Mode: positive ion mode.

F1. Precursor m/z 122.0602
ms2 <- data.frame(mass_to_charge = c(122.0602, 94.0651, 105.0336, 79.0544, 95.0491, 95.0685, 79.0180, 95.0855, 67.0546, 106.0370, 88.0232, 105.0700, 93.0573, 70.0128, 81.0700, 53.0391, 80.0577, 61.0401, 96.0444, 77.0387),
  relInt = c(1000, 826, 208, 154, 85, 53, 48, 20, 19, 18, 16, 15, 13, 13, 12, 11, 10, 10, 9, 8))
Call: Ion formula C7H8NO+; adduct and structure open. (p = 1.00). Retention time: 1.3 min.
Assigned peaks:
79.0180: C5H3O+ loss of C2H5N
79.0544: C6H7+ loss of HNCO
94.0651: C6H8N+ loss of CO
95.0491: C6H7O+ loss of HCN
105.0336: C7H5O+ loss of NH3
122.0602: C7H8NO+ (precursor)

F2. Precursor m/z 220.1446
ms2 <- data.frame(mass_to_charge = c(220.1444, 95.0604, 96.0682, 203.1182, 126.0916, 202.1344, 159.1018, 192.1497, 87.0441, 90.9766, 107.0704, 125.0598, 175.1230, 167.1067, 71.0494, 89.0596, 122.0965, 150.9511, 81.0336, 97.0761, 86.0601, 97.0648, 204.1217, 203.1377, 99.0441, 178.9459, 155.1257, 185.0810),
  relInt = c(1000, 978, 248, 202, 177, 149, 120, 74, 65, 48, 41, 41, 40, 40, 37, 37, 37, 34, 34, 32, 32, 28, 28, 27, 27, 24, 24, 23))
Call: C12H18N3O+; most likely C12H17N3O as [M+H]+. No structure assigned. (p = 0.82). Retention time: 1.3 min.
Assigned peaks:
95.0604: C5H7N2+
126.0916: C7H12NO+ loss of C5H6N2
175.1230: C11H15N2+ loss of CH3NO
192.1497: C11H18N3+ loss of CO
202.1344: C12H16N3+ loss of H2O
203.1182: C12H15N2O+ loss of NH3
220.1444: C12H18N3O+ (precursor)

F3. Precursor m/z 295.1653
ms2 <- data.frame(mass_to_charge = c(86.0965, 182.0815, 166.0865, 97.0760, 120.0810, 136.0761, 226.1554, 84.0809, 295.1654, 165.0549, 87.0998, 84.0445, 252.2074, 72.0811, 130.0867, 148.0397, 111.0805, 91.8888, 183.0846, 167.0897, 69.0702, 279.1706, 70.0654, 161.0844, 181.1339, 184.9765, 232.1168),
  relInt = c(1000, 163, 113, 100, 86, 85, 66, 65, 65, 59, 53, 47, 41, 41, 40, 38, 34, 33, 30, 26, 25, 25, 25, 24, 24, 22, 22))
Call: [M+H]+ of C15H22N2O4: H-Leu-Tyr-OH, CC(C)CC(N)C(=O)NC(Cc1ccc(O)cc1)C(=O)O, or an isomer much like it. Class: Carboxylic acids and derivatives. (p = 0.93). Retention time: 1.3 min.
Ranked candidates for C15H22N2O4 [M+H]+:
0.22 H-Leu-Tyr-OH, CC(C)CC(N)C(=O)NC(Cc1ccc(O)cc1)C(=O)O
0.07 Ile-Tyr, CCC(C)C(N)C(=O)NC(Cc1ccc(O)cc1)C(=O)O
0.71 something else
Assigned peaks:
72.0811: C4H10N+
84.0445: C4H6NO+
84.0809: C5H10N+
86.0965: C5H12N+
97.0760: C5H9N2+
120.0810: C8H10N+
136.0761: C8H10NO+
165.0549: C9H9O3+
166.0865: C9H12NO2+
182.0815: C9H12NO3+
295.1654: C15H23N2O4+ (precursor)

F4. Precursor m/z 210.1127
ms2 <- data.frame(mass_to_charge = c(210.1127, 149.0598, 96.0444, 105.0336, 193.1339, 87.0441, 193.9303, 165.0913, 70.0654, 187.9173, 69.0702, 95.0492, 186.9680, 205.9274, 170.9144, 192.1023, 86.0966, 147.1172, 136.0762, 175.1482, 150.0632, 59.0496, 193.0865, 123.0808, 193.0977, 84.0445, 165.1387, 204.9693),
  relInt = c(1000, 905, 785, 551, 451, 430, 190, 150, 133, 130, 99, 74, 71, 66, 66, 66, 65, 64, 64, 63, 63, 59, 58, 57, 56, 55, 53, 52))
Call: Ion formula C11H16NO3+; adduct and structure open. (p = 0.96). Retention time: 1.3 min.
Ranked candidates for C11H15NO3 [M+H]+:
0.21 N,N-bis(2-hydroxyethyl)benzamide, O=C(c1ccccc1)N(CCO)CCO
0.79 something else
Assigned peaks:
59.0496: C3H7O+
69.0702: C5H9+
70.0654: C4H8N+
84.0445: C4H6NO+
86.0966: C5H12N+
87.0441: C4H7O2+
95.0492: C6H7O+
96.0444: C5H6NO+
105.0336: C7H5O+
123.0808: C8H11O+ loss of C3H5NO2
136.0762: C8H10NO+ loss of C3H6O2
149.0598: C9H9O2+ loss of C2H7NO
165.0913: C10H13O2+ loss of CH3NO
192.1023: C11H14NO2+ loss of H2O
193.0865: C11H13O3+ loss of NH3
210.1127: C11H16NO3+ (precursor)

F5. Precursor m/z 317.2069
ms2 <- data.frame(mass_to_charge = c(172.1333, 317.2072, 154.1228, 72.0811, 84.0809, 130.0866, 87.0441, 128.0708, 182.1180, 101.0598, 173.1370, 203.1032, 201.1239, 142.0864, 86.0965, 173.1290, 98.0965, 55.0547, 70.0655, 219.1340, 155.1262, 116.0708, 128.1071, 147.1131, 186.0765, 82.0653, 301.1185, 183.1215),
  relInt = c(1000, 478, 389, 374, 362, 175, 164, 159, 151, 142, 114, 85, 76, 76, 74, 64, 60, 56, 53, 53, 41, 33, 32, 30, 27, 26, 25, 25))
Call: C15H29N2O5+; most likely C15H28N2O5 as [M+H]+. No structure assigned. (p = 0.96). Retention time: 1.3 min.
Assigned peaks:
55.0547: C4H7+
70.0655: C4H8N+
72.0811: C4H10N+
84.0809: C5H10N+
86.0965: C5H12N+
87.0441: C4H7O2+
98.0965: C6H12N+
101.0598: C5H9O2+
128.0708: C6H10NO2+
130.0866: C6H12NO2+
142.0864: C7H12NO2+
154.1228: C9H16NO+
172.1333: C9H18NO2+
173.1290: C8H17N2O2+
182.1180: C10H16NO2+
201.1239: C9H17N2O3+
203.1032: C8H15N2O4+
219.1340: C9H19N2O4+ loss of C6H10O
317.2072: C15H29N2O5+ (precursor)

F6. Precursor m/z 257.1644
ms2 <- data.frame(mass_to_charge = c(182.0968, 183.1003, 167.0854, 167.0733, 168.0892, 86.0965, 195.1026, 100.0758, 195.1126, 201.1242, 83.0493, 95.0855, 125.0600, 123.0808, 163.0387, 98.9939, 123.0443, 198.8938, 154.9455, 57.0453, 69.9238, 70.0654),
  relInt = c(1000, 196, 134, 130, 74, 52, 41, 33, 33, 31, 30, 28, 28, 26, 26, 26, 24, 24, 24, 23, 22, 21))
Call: C16H21N2O+; most likely C16H20N2O as [M+H]+. No structure assigned. (p = 0.93). Retention time: 1.3 min.
Ranked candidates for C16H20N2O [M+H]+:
0.51 N-methyl-2-(1-phenyl-1-pyridin-2-ylethoxy)ethanamine, CNCCOC(C)(c1ccccc1)c1ccccn1
0.03 CC(OCCCN)(c1ccccc1)c1ccccn1 (in silico)
0.46 something else
Assigned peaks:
86.0965: C5H12N+
167.0733: C12H9N+•
167.0854: C13H11+ loss of C3H10N2O
182.0968: C13H12N+ loss of C3H9NO

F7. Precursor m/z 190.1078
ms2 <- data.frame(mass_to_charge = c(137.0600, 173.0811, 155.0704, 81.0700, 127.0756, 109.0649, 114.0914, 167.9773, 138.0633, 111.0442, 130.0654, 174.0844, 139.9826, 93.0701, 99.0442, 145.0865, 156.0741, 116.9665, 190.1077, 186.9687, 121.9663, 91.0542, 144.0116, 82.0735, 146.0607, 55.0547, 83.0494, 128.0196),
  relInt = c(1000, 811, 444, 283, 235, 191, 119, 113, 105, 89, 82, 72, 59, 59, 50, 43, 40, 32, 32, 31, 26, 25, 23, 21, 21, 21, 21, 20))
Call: Ion formula C8H16NO4+; adduct and structure open. (p = 1.00). Retention time: 1.4 min.
Assigned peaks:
81.0700: C6H9+
93.0701: C7H9+ loss of CH7NO4
99.0442: C5H7O2+ loss of C3H9NO2
109.0649: C7H9O+ loss of CH7NO3
111.0442: C6H7O2+ loss of C2H9NO2
127.0756: C7H11O2+ loss of CH5NO2
137.0600: C8H9O2+ loss of 2 H2O + NH3
145.0865: C7H13O3+ loss of CH3NO
155.0704: C8H11O3+ loss of H2O + NH3
173.0811: C8H13O4+ loss of NH3
190.1077: C8H16NO4+ (precursor)

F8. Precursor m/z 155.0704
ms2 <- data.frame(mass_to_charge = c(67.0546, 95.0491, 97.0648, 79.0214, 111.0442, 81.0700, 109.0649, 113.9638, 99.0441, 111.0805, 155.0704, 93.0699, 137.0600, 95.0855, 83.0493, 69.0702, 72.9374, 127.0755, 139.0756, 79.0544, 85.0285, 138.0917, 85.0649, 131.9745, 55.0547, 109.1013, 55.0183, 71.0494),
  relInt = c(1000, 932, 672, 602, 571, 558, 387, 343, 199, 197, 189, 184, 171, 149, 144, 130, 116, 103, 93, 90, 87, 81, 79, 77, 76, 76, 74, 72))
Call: Ion formula C8H11O3+; adduct and structure open. (p = 1.00). Retention time: 1.4 min.
Assigned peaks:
55.0183: C3H3O+
55.0547: C4H7+
67.0546: C5H7+ loss of C3H4O3
69.0702: C5H9+ loss of C3H2O3
71.0494: C4H7O+ loss of C4H4O2
79.0544: C6H7+ loss of C2H4O3
81.0700: C6H9+ loss of C2H2O3
83.0493: C5H7O+ loss of C3H4O2
85.0285: C4H5O2+ loss of C4H6O
85.0649: C5H9O+ loss of C3H2O2
93.0699: C7H9+ loss of CH2O3
95.0491: C6H7O+ loss of C2H4O2
97.0648: C6H9O+ loss of C2H2O2
99.0441: C5H7O2+ loss of C3H4O
109.0649: C7H9O+ loss of CH2O2
111.0442: C6H7O2+ loss of C2H4O
111.0805: C7H11O+ loss of CO2
127.0755: C7H11O2+ loss of CO
137.0600: C8H9O2+ loss of H2O
155.0704: C8H11O3+ (precursor)
